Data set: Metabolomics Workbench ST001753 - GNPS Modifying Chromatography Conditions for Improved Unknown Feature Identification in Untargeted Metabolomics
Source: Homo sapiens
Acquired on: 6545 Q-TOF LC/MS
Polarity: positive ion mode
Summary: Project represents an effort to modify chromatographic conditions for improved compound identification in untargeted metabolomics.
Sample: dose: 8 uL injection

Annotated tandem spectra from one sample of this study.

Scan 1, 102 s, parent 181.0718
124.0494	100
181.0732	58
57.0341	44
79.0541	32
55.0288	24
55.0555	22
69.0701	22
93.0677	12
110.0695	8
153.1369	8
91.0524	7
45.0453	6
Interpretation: Theophylline, Cn1c(=O)c2[nH]cnc2n(C)c1=O; C7H8N4O2, [M+H]+. No standard was run. Class: Imidazopyrimidines. Estimated probability 0.97.
Peak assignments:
55.0288: C2H3N2+
57.0341: C3H5O+
69.0701: C5H9+
124.0494: C5H6N3O+ (C2H3NO lost)
181.0732: precursor
Ranked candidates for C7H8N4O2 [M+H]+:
Theophylline, Cn1c(=O)c2[nH]cnc2n(C)c1=O: 97%
not listed: 3%

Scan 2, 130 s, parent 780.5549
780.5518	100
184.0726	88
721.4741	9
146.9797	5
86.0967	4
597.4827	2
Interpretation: The ion is C42H80NNaO8P+. This ion alone may not settle the call. Estimated probability 0.90.
Peak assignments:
86.0967: C5H12N+
721.4741: C39H71NaO8P+ (C3H9N lost)
780.5518: precursor

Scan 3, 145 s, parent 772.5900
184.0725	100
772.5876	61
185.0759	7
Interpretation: The ion is C43H83NO8P+. Class: Glycerophospholipids. Estimated probability 1.00.
Peak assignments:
184.0725: C5H15NO4P+
772.5876: precursor

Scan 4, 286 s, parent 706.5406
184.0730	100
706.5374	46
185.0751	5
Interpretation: Ion C38H77NO8P+, likely [M+H]+ of C38H76NO8P; structure open. Estimated probability 1.00.
Peak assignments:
184.0730: C5H15NO4P+
706.5374: precursor

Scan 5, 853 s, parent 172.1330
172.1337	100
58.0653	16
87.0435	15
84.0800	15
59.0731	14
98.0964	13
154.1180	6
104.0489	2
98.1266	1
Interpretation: The ion is C9H18NO2+. Estimated probability 0.98.
Peak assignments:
58.0653: C3H8N+
84.0800: C5H10N+ (C4H8O2 lost)
87.0435: C4H7O2+ (C5H11N lost)
98.0964: C6H12N+ (C3H6O2 lost)
172.1337: precursor
Ranked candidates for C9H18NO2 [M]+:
3-(1,1-dimethylpyrrolidin-1-ium-2-yl)propanoic acid, C[N+]1(C)CCCC1CCC(=O)O: 30%
not listed: 70%
